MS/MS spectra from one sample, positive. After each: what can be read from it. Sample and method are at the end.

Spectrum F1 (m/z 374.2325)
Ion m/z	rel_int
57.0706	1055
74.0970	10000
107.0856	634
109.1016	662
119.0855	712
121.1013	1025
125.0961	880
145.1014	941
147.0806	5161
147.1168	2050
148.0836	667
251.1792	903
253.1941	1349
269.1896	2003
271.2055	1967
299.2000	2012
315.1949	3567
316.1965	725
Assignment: The ion is C22H32NO4+. Confidence 0.92. Observed at 5.7 min.
Fragment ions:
- 315.1949 = C20H27O3+ (C2H5NO lost)
- 299.2000 = C20H27O2+ (C2H5NO2 lost)
- 271.2055 = C19H27O+
- 269.1896 = C19H25O+
- 251.1792 = C19H23+
- 147.0806 = C10H11O+
- 125.0961 = C8H13O+
- 119.0855 = C9H11+
- 109.1016 = C8H13+
- 107.0856 = C8H11+
- 74.0970 = C4H12N+
- 57.0706 = C4H9+

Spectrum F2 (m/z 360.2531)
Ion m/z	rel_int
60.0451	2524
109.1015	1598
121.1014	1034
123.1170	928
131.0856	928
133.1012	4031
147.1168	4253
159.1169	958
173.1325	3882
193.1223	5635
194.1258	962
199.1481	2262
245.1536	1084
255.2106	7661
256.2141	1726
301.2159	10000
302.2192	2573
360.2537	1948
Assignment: Ion C22H34NO3+, likely [M+H]+ of C22H33NO3; structure open. Class: Prenol lipids. Confidence 0.97. Observed at 5.7 min.
Fragment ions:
- 360.2537 = C22H34NO3+ (precursor)
- 301.2159 = C20H29O2+ (C2H5NO lost)
- 255.2106 = C19H27+
- 245.1536 = C16H21O2+
- 199.1481 = C15H19+
- 193.1223 = C12H17O2+
- 123.1170 = C9H15+
- 109.1015 = C8H13+
- 60.0451 = C2H6NO+

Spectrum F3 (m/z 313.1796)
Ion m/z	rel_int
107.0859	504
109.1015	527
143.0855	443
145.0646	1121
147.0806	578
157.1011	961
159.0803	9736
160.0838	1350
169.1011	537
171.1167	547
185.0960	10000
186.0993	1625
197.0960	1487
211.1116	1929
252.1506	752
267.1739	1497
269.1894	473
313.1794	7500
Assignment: The ion is C20H25O3+. Class: Prenol lipids. Confidence 1.00. Observed at 5.7 min.
Fragment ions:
- 313.1794 = C20H25O3+ (precursor)
- 269.1894 = C19H25O+ (CO2 lost)
- 267.1739 = C19H23O+ (CH2O2 lost)
- 211.1116 = C15H15O+
- 197.0960 = C14H13O+
- 185.0960 = C13H13O+
- 169.1011 = C13H13+
- 159.0803 = C11H11O+
- 157.1011 = C12H13+
- 147.0806 = C10H11O+
- 145.0646 = C10H9O+
- 143.0855 = C11H11+
- 109.1015 = C8H13+
- 107.0859 = C8H11+

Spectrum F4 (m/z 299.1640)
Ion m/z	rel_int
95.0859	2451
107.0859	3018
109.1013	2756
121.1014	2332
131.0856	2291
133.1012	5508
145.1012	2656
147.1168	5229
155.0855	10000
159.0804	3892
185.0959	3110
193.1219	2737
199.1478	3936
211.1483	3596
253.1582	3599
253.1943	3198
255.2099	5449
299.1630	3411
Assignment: The ion is C19H23O3+. Confidence 0.99. Observed at 5.7 min.
Fragment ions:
- 299.1630 = C19H23O3+ (precursor)
- 253.1582 = C18H21O+ (CH2O2 lost)
- 211.1483 = C16H19+ (C3H4O3 lost)
- 199.1478 = C15H19+
- 193.1219 = C12H17O2+
- 185.0959 = C13H13O+
- 159.0804 = C11H11O+
- 155.0855 = C12H11+
- 109.1013 = C8H13+
- 107.0859 = C8H11+
- 95.0859 = C7H11+

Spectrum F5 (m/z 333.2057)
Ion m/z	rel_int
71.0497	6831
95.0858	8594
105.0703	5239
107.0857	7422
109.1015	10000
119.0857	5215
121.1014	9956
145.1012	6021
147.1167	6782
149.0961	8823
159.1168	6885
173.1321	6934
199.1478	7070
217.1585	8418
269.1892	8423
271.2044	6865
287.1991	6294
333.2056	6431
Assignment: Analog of 7-ethenyl-1,4a,7-trimethyl-6-oxo-2,3,4,8,8a,9,10,10a-octahydrophenanthrene-1-carboxylic acid (C=CC1(C)CC2CCC3C(C)(C(=O)O)CCCC3(C)C2=CC1=O); mass difference +15.9949, +O. Formula C20H28O4, [M+H]+. The scaffold is a hypothesis. Observed at 5.7 min.
Fragment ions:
- 333.2056 = C20H29O4+ (precursor)
- 269.1892 = C19H25O+ (CH2O2 + H2O lost)
- 199.1478 = C15H19+
- 119.0857 = C9H11+
- 109.1015 = C8H13+
- 107.0857 = C8H11+
- 105.0703 = C8H9+
- 95.0858 = C7H11+

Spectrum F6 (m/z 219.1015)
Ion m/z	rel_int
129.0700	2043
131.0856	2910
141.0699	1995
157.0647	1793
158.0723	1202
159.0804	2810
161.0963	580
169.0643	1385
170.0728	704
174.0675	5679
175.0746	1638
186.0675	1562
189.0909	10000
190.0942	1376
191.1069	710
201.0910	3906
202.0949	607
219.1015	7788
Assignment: The ion is C13H15O3+. Confidence 1.00. Observed at 5.7 min.
Fragment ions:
- 219.1015 = C13H15O3+ (precursor)
- 201.0910 = C13H13O2+ (H2O lost)
- 191.1069 = C12H15O2+ (CO lost)
- 189.0909 = C12H13O2+ (CH2O lost)
- 186.0675 = C12H10O2+•
- 175.0746 = C11H11O2+ (C2H4O lost)
- 174.0675 = C11H10O2+•
- 169.0643 = C12H9O+ (CH6O2 lost)
- 161.0963 = C11H13O+ (C2H2O2 lost)
- 159.0804 = C11H11O+ (C2H4O2 lost)
- 158.0723 = C11H10O+•
- 157.0647 = C11H9O+ (C2H6O2 lost)
- 141.0699 = C11H9+ (C2H6O3 lost)
- 129.0700 = C10H9+ (C3H6O3 lost)

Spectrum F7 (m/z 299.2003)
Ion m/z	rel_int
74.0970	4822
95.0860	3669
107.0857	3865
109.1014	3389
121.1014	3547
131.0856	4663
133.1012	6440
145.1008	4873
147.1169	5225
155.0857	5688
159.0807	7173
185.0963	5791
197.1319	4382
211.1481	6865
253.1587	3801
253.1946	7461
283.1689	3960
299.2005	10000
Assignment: The ion is C20H27O2+. Confidence 1.00. Observed at 5.8 min.
Chance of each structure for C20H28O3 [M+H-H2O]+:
- 12% CC(C)(O)c1ccc2c(c1)CCC1C(C)(C(=O)O)CCCC21C
- 5% CC(C)c1ccc2c(c1)C(O)CC1C(C)(C(=O)O)CCCC21C
- 4% Spongia-13(16),14-dien-19-oic acid, CC1(C(=O)O)CCCC2(C)C1CCC1(C)c3cocc3CCC12
- 79% something else
Fragment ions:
- 299.2005 = C20H27O2+ (precursor)
- 283.1689 = C19H23O2+ (CH4 lost)
- 253.1946 = C19H25+ (CH2O2 lost)
- 253.1587 = C18H21O+ (C2H6O lost)
- 211.1481 = C16H19+ (C4H8O2 lost)
- 197.1319 = C15H17+
- 185.0963 = C13H13O+
- 159.0807 = C11H11O+
- 155.0857 = C12H11+
- 109.1014 = C8H13+
- 107.0857 = C8H11+
- 95.0860 = C7H11+

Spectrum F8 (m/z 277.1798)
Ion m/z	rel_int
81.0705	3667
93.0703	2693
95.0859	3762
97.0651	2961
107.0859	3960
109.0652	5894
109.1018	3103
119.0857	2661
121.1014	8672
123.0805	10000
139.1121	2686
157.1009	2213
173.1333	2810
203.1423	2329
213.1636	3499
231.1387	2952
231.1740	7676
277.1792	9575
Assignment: The ion is C17H25O3+. Confidence 1.00. Observed at 5.8 min.
Chance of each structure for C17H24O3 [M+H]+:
- 25% 13-Keto-8(14)-Podocarpen-18-oic acid, CC1(C(=O)O)CCCC2(C)C3CCC(=O)C=C3CCC12
- 75% something else
Fragment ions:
- 277.1792 = C17H25O3+ (precursor)
- 231.1740 = C16H23O+ (CH2O2 lost)
- 231.1387 = C15H19O2+ (C2H6O lost)
- 213.1636 = C16H21+ (CH2O2 + H2O lost)
- 203.1423 = C14H19O+ (C3H6O2 lost)
- 157.1009 = C12H13+
- 139.1121 = C9H15O+
- 123.0805 = C8H11O+
- 119.0857 = C9H11+
- 109.1018 = C8H13+
- 109.0652 = C7H9O+
- 107.0859 = C8H11+
- 97.0651 = C6H9O+
- 95.0859 = C7H11+
- 93.0703 = C7H9+
- 81.0705 = C6H9+

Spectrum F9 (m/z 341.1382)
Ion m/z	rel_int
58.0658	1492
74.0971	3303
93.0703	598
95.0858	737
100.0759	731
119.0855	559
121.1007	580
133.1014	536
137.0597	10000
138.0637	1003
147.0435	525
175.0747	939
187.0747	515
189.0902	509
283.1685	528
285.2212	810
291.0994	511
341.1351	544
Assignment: The ion is C20H21O5+. Confidence 1.00. Observed at 5.8 min.
Fragment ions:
- 341.1351 = C20H21O5+ (precursor)
- 189.0902 = C12H13O2+
- 187.0747 = C12H11O2+
- 175.0747 = C11H11O2+
- 147.0435 = C9H7O2+
- 137.0597 = C8H9O2+
- 119.0855 = C9H11+
- 95.0858 = C7H11+
- 93.0703 = C7H9+

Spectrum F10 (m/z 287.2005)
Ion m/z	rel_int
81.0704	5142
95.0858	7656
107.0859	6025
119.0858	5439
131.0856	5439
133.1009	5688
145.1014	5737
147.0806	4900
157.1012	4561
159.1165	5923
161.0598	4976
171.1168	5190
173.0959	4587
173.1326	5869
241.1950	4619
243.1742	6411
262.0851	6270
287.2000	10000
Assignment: The ion is C19H27O2+. Confidence 1.00. Observed at 5.8 min.
Fragment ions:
- 287.2000 = C19H27O2+ (precursor)
- 243.1742 = C17H23O+ (C2H4O lost)
- 241.1950 = C18H25+ (CH2O2 lost)
- 173.0959 = C12H13O+
- 161.0598 = C10H9O2+
- 157.1012 = C12H13+
- 147.0806 = C10H11O+
- 119.0858 = C9H11+
- 107.0859 = C8H11+
- 95.0858 = C7H11+
- 81.0704 = C6H9+

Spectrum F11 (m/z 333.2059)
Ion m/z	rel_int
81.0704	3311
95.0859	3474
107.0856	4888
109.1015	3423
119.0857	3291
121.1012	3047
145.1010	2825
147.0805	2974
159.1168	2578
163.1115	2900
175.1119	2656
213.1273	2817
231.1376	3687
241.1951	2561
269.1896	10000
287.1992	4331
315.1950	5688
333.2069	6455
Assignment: Ion C20H29O4+, likely [M+H]+ of C20H28O4; structure open. Confidence 0.92. Observed at 5.8 min.
Fragment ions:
- 333.2069 = C20H29O4+ (precursor)
- 315.1950 = C20H27O3+ (H2O lost)
- 269.1896 = C19H25O+ (CH2O2 + H2O lost)
- 241.1951 = C18H25+ (C2H4O4 lost)
- 231.1376 = C15H19O2+
- 213.1273 = C15H17O+
- 175.1119 = C12H15O+
- 163.1115 = C11H15O+
- 147.0805 = C10H11O+
- 119.0857 = C9H11+
- 109.1015 = C8H13+
- 107.0856 = C8H11+
- 95.0859 = C7H11+
- 81.0704 = C6H9+

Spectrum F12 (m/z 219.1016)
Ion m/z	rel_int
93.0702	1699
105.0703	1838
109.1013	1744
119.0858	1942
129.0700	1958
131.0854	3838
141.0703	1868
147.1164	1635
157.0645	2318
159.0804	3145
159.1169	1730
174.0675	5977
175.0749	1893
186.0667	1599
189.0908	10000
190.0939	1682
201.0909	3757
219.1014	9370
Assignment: The ion is C13H15O3+. Confidence 1.00. Observed at 5.8 min.
Fragment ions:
- 219.1014 = C13H15O3+ (precursor)
- 201.0909 = C13H13O2+ (H2O lost)
- 189.0908 = C12H13O2+ (CH2O lost)
- 186.0667 = C12H10O2+•
- 175.0749 = C11H11O2+ (C2H4O lost)
- 174.0675 = C11H10O2+•
- 159.0804 = C11H11O+ (C2H4O2 lost)
- 157.0645 = C11H9O+ (C2H6O2 lost)
- 141.0703 = C11H9+ (C2H6O3 lost)
- 129.0700 = C10H9+ (C3H6O3 lost)
- 119.0858 = C9H11+
- 105.0703 = C8H9+
- 93.0702 = C7H9+

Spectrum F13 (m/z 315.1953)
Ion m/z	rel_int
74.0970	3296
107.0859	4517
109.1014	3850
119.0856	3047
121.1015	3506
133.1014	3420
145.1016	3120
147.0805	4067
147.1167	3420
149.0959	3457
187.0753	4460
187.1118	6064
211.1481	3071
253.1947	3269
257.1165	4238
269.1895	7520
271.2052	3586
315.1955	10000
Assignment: The ion is C20H27O3+. Confidence 0.98. Observed at 5.8 min.
Chance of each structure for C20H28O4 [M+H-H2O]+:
- 20% CC(C)(O)c1ccc2c(c1)C(O)CC1C(C)(C(=O)O)CCCC21C
- 7% CC(C)c1ccc2c(c1)C(OO)CC1C(C)(C(=O)O)CCCC21C
- 73% something else
Fragment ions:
- 315.1955 = C20H27O3+ (precursor)
- 271.2052 = C19H27O+ (CO2 lost)
- 269.1895 = C19H25O+ (CH2O2 lost)
- 257.1165 = C16H17O3+ (C4H10 lost)
- 253.1947 = C19H25+ (CH2O3 lost)
- 211.1481 = C16H19+
- 187.1118 = C13H15O+
- 187.0753 = C12H11O2+
- 147.0805 = C10H11O+
- 119.0856 = C9H11+
- 109.1014 = C8H13+
- 107.0859 = C8H11+

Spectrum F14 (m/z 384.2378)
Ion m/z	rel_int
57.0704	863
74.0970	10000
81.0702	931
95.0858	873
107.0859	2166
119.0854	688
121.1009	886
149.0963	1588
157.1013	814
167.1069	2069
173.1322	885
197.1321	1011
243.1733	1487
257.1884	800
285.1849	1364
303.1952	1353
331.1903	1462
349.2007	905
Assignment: The ion is C20H34NO6+. Confidence 1.00. Observed at 5.8 min.
Fragment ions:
- 349.2007 = C20H29O5+ (H2O + NH3 lost)
- 331.1903 = C20H27O4+ (2 H2O + NH3 lost)
- 303.1952 = C19H27O3+ (CH7NO3 lost)
- 285.1849 = C19H25O2+ (CH9NO4 lost)
- 197.1321 = C15H17+
- 167.1069 = C10H15O2+
- 157.1013 = C12H13+
- 119.0854 = C9H11+
- 107.0859 = C8H11+
- 95.0858 = C7H11+
- 81.0702 = C6H9+
- 57.0704 = C4H9+

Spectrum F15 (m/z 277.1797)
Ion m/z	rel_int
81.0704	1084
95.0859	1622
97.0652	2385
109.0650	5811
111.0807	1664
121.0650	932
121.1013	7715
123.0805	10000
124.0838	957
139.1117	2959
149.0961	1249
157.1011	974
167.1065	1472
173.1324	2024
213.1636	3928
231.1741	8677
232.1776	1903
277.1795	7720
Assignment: Ion C17H25O3+, likely [M+H]+ of C17H24O3; structure open. Confidence 0.98. Observed at 5.9 min.
Chance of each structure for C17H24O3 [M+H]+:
- 55% 13-Keto-8(14)-Podocarpen-18-oic acid, CC1(C(=O)O)CCCC2(C)C3CCC(=O)C=C3CCC12
- 4% CC1(C(=O)O)CCC2C(CCC3=CC(=O)CCC32C)C1
- 3% CC(C)=C1CC(C)(C(=O)O)C23CCCC12CC(=O)CC3
- 38% something else
Fragment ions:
- 277.1795 = C17H25O3+ (precursor)
- 231.1741 = C16H23O+ (CH2O2 lost)
- 213.1636 = C16H21+ (CH2O2 + H2O lost)
- 167.1065 = C10H15O2+
- 157.1011 = C12H13+
- 139.1117 = C9H15O+
- 123.0805 = C8H11O+
- 121.0650 = C8H9O+
- 111.0807 = C7H11O+
- 109.0650 = C7H9O+
- 97.0652 = C6H9O+
- 95.0859 = C7H11+
- 81.0704 = C6H9+

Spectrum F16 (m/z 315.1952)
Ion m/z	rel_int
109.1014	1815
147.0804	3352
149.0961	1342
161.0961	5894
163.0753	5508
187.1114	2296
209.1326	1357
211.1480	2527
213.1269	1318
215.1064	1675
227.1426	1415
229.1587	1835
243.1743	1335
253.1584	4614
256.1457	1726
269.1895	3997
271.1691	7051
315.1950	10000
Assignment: The ion is C20H27O3+. Confidence 1.00. Observed at 5.9 min.
Fragment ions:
- 315.1950 = C20H27O3+ (precursor)
- 271.1691 = C18H23O2+ (C2H4O lost)
- 269.1895 = C19H25O+ (CH2O2 lost)
- 256.1457 = C17H20O2+•
- 253.1584 = C18H21O+ (C2H6O2 lost)
- 243.1743 = C17H23O+ (C3H4O2 lost)
- 229.1587 = C16H21O+ (C4H6O2 lost)
- 227.1426 = C16H19O+ (C4H8O2 lost)
- 215.1064 = C14H15O2+
- 213.1269 = C15H17O+
- 211.1480 = C16H19+
- 209.1326 = C16H17+
- 187.1114 = C13H15O+
- 163.0753 = C10H11O2+
- 161.0961 = C11H13O+
- 147.0804 = C10H11O+
- 109.1014 = C8H13+

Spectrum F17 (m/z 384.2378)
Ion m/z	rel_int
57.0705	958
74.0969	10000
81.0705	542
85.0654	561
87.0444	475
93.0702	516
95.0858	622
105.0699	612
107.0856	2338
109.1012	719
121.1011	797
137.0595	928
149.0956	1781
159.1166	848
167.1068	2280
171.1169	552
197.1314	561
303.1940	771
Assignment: The ion is C20H34NO6+. Confidence 0.98. Observed at 5.9 min.
Fragment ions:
- 167.1068 = C10H15O2+
- 137.0595 = C8H9O2+
- 109.1012 = C8H13+
- 107.0856 = C8H11+
- 105.0699 = C8H9+
- 95.0858 = C7H11+
- 93.0702 = C7H9+
- 87.0444 = C4H7O2+
- 85.0654 = C5H9O+
- 81.0705 = C6H9+
- 57.0705 = C4H9+

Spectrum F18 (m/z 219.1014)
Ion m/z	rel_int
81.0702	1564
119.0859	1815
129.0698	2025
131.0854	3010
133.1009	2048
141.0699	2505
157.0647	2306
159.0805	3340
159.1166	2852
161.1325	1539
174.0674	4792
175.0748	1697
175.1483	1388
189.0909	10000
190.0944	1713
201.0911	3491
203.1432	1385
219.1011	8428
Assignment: The ion is C13H15O3+. Confidence 1.00. Observed at 5.9 min.
Fragment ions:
- 219.1011 = C13H15O3+ (precursor)
- 201.0911 = C13H13O2+ (H2O lost)
- 189.0909 = C12H13O2+ (CH2O lost)
- 175.0748 = C11H11O2+ (C2H4O lost)
- 174.0674 = C11H10O2+•
- 159.0805 = C11H11O+ (C2H4O2 lost)
- 157.0647 = C11H9O+ (C2H6O2 lost)
- 141.0699 = C11H9+ (C2H6O3 lost)
- 129.0698 = C10H9+ (C3H6O3 lost)
- 119.0859 = C9H11+
- 81.0702 = C6H9+

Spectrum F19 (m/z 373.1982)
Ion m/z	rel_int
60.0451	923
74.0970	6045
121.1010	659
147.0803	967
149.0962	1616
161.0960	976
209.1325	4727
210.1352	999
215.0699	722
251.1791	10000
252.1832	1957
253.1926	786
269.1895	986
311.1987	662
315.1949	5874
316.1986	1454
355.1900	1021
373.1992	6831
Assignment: Ion C20H30NaO5+, likely [M+Na]+ of C20H30O5; structure open. Confidence 0.96. Observed at 6.0 min.
Fragment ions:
- 373.1992 = C20H30NaO5+ (precursor)
- 315.1949 = C20H27O3+ (H3NaO2 lost)
- 311.1987 = C19H28NaO2+ (CH2O3 lost)
- 269.1895 = C19H25O+
- 251.1791 = C19H23+
- 161.0960 = C11H13O+
- 147.0803 = C10H11O+

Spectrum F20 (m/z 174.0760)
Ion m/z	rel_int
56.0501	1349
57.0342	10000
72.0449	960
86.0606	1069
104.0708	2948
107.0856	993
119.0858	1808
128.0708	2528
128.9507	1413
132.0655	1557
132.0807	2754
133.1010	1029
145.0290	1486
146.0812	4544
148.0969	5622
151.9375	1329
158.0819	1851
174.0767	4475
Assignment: The ion is C7H12NO4+. Confidence 0.98. Observed at 6.0 min.
Fragment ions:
- 174.0767 = C7H12NO4+ (precursor)
- 146.0812 = C6H12NO3+ (CO lost)
- 132.0655 = C5H10NO3+ (C2H2O lost)
- 128.0708 = C6H10NO2+ (CH2O2 lost)
- 104.0708 = C4H10NO2+ (C3H2O2 lost)
- 86.0606 = C4H8NO+ (C3H4O3 lost)
- 72.0449 = C3H6NO+
- 57.0342 = C3H5O+
- 56.0501 = C3H6N+

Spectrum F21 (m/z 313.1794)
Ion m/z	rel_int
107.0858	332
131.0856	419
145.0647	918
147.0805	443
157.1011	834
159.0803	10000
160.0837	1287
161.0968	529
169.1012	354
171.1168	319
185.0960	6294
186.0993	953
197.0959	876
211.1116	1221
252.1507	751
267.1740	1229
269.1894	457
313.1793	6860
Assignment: The ion is C20H25O3+. Class: Prenol lipids. Confidence 1.00. Observed at 6.0 min.
Fragment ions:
- 313.1793 = C20H25O3+ (precursor)
- 269.1894 = C19H25O+ (CO2 lost)
- 267.1740 = C19H23O+ (CH2O2 lost)
- 211.1116 = C15H15O+
- 197.0959 = C14H13O+
- 185.0960 = C13H13O+
- 161.0968 = C11H13O+
- 159.0803 = C11H11O+
- 157.1011 = C12H13+
- 147.0805 = C10H11O+
- 145.0647 = C10H9O+

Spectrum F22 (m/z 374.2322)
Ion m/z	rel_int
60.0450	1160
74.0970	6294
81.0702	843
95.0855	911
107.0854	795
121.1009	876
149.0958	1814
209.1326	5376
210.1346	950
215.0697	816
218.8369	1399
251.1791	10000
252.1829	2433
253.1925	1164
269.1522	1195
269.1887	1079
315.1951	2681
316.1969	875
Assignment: The ion is C22H32NO4+. Confidence 0.97. Observed at 6.0 min.
Fragment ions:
- 315.1951 = C20H27O3+ (C2H5NO lost)
- 251.1791 = C19H23+
- 215.0697 = C13H11O3+
- 209.1326 = C16H17+
- 107.0854 = C8H11+
- 95.0855 = C7H11+
- 81.0702 = C6H9+

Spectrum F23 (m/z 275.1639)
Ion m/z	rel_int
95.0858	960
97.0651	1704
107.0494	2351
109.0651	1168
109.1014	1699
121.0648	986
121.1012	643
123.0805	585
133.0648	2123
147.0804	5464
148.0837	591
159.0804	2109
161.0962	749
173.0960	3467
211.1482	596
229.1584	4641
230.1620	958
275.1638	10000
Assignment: Ion C17H23O3+, likely [M+H]+ of C17H22O3; structure open. Class: Prenol lipids. Confidence 0.97. Observed at 6.0 min.
Chance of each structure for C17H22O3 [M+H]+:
- 30% Podocarpic acid, CC1(C(=O)O)CCCC2(C)c3cc(O)ccc3CCC12
- 3% CC1(C(=O)O)CCCC2(C)C3C=CC(=O)C=C3CCC12 (in silico)
- 67% something else
Fragment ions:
- 275.1638 = C17H23O3+ (precursor)
- 229.1584 = C16H21O+ (CH2O2 lost)
- 211.1482 = C16H19+ (CH2O2 + H2O lost)
- 173.0960 = C12H13O+
- 161.0962 = C11H13O+
- 159.0804 = C11H11O+
- 147.0804 = C10H11O+
- 133.0648 = C9H9O+
- 123.0805 = C8H11O+
- 121.0648 = C8H9O+
- 109.1014 = C8H13+
- 109.0651 = C7H9O+
- 107.0494 = C7H7O+
- 97.0651 = C6H9O+
- 95.0858 = C7H11+

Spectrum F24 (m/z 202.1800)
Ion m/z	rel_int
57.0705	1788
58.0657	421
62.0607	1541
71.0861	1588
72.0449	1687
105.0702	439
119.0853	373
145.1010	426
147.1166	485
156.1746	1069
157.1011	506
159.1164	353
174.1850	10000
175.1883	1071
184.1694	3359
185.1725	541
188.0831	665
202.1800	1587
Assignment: Ion C11H24NO2+, likely [M+H]+ of C11H23NO2; structure open. Class: Carboxylic acids and derivatives. Confidence 0.96. Observed at 6.0 min.
Chance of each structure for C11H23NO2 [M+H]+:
- 19% CCCCCCCCN(C=O)CCO (in silico)
- 81% something else
Fragment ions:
- 202.1800 = C11H24NO2+ (precursor)
- 184.1694 = C11H22NO+ (H2O lost)
- 174.1850 = C10H24NO+ (CO lost)
- 156.1746 = C10H22N+ (CH2O2 lost)
- 105.0702 = C8H9+ (C3H15NO2 lost)
- 72.0449 = C3H6NO+
- 71.0861 = C5H11+
- 62.0607 = C2H8NO+
- 58.0657 = C3H8N+
- 57.0705 = C4H9+

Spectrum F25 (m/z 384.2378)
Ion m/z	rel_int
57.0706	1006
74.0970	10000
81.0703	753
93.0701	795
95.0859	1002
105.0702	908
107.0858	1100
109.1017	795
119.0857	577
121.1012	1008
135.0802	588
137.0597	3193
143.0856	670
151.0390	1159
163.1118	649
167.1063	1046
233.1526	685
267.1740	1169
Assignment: The ion is C20H34NO6+. Confidence 0.98. Observed at 6.0 min.
Fragment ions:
- 267.1740 = C19H23O+
- 167.1063 = C10H15O2+
- 163.1118 = C11H15O+
- 151.0390 = C8H7O3+
- 143.0856 = C11H11+
- 137.0597 = C8H9O2+
- 135.0802 = C9H11O+
- 119.0857 = C9H11+
- 109.1017 = C8H13+
- 107.0858 = C8H11+
- 105.0702 = C8H9+
- 95.0859 = C7H11+
- 93.0701 = C7H9+
- 81.0703 = C6H9+
- 57.0706 = C4H9+

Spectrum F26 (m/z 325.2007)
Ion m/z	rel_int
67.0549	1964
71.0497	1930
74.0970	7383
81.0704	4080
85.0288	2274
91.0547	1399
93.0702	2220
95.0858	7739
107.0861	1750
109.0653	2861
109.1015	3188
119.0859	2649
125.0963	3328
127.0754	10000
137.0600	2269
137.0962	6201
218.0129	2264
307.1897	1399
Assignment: The ion is C18H29O5+. Confidence 0.99. Observed at 6.0 min.
Fragment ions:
- 307.1897 = C18H27O4+ (H2O lost)
- 137.0962 = C9H13O+
- 137.0600 = C8H9O2+
- 127.0754 = C7H11O2+
- 125.0963 = C8H13O+
- 119.0859 = C9H11+
- 109.1015 = C8H13+
- 109.0653 = C7H9O+
- 107.0861 = C8H11+
- 95.0858 = C7H11+
- 93.0702 = C7H9+
- 91.0547 = C7H7+
- 85.0288 = C4H5O2+
- 81.0704 = C6H9+
- 71.0497 = C4H7O+
- 67.0549 = C5H7+

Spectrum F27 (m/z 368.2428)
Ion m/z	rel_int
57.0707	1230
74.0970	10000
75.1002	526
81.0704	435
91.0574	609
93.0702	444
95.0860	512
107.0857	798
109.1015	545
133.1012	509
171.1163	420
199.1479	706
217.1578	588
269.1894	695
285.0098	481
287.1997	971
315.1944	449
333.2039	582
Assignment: The ion is C20H34NO5+. Confidence 0.98. Observed at 6.0 min.
Fragment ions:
- 287.1997 = C19H27O2+ (CH7NO3 lost)
- 269.1894 = C19H25O+ (CH9NO4 lost)
- 199.1479 = C15H19+
- 109.1015 = C8H13+
- 107.0857 = C8H11+
- 95.0860 = C7H11+
- 93.0702 = C7H9+
- 81.0704 = C6H9+
- 57.0707 = C4H9+

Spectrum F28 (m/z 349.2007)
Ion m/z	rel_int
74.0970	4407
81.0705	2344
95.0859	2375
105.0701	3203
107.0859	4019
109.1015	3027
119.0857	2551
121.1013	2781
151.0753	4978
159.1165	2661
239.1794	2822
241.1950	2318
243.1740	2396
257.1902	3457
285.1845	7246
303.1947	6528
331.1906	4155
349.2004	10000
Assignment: Ion C20H29O5+, likely [M+H]+ of C20H28O5; structure open. Confidence 0.93. Observed at 6.1 min.
Chance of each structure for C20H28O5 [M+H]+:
- 15% Gibberellin A14, C=C1CC23CC1CCC2C1(C)CCC(O)C(C)(C(=O)O)C1C3C(=O)O
- 6% Gibberellin A53, C=C1CC23CC1(O)CCC2C1(C)CCCC(C)(C(=O)O)C1C3C(=O)O
- 79% something else
Fragment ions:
- 349.2004 = C20H29O5+ (precursor)
- 331.1906 = C20H27O4+ (H2O lost)
- 303.1947 = C19H27O3+ (CH2O2 lost)
- 285.1845 = C19H25O2+ (CH2O2 + H2O lost)
- 257.1902 = C18H25O+ (C2H4O4 lost)
- 243.1740 = C17H23O+
- 241.1950 = C18H25+
- 239.1794 = C18H23+
- 151.0753 = C9H11O2+
- 119.0857 = C9H11+
- 109.1015 = C8H13+
- 107.0859 = C8H11+
- 105.0701 = C8H9+
- 95.0859 = C7H11+
- 81.0705 = C6H9+

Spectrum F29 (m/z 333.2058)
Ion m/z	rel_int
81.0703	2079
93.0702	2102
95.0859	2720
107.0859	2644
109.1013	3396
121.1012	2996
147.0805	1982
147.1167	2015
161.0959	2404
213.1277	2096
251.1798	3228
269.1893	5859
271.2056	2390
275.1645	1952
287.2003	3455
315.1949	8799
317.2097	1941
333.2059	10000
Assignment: Ion C20H29O4+, likely [M+H]+ of C20H28O4; structure open. Confidence 0.95. Observed at 6.1 min.
Chance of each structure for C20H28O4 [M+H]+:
- 6% C=C1C(=O)C23CCC4C(C)(C(=O)O)CCCC4(C)C2CCC1(O)C3
- 6% CC(C)(O)c1ccc2c(c1)C(O)CC1C(C)(C(=O)O)CCCC21C
- 6% 9-Hydroxy-15-oxokaur-16-en-19-oic acid, C=C1C(=O)C23CCC4C(C)(C(=O)O)CCCC4(C)C2(O)CCC1C3
- 4% C=C1C(=O)C23CCC4C(C)(C(=O)O)CCCC4(C)C2C(O)CC1C3
- 3% CC1(C(=O)O)CCCC2(C)C3CCC4(O)CC3(C=C4C=O)CCC12
- 75% something else
Fragment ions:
- 333.2059 = C20H29O4+ (precursor)
- 315.1949 = C20H27O3+ (H2O lost)
- 287.2003 = C19H27O2+ (CH2O2 lost)
- 275.1645 = C17H23O3+ (C3H6O lost)
- 271.2056 = C19H27O+ (CH2O3 lost)
- 269.1893 = C19H25O+ (CH2O2 + H2O lost)
- 251.1798 = C19H23+ (CH6O4 lost)
- 213.1277 = C15H17O+
- 161.0959 = C11H13O+
- 147.0805 = C10H11O+
- 109.1013 = C8H13+
- 107.0859 = C8H11+
- 95.0859 = C7H11+
- 93.0702 = C7H9+
- 81.0703 = C6H9+

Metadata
Source given for the study: environmental samples
Acquired on: Q Exactive HF
Preparation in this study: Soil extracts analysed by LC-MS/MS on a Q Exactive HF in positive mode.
Run details: material: forest soil; method: positive mode LC-MS/MS, Q Exactive HF; setting: forest
Data set: Tuebingen Forest Soil Meta-Metabolome
Tags: Soil, Meta-Metabolome
Accession: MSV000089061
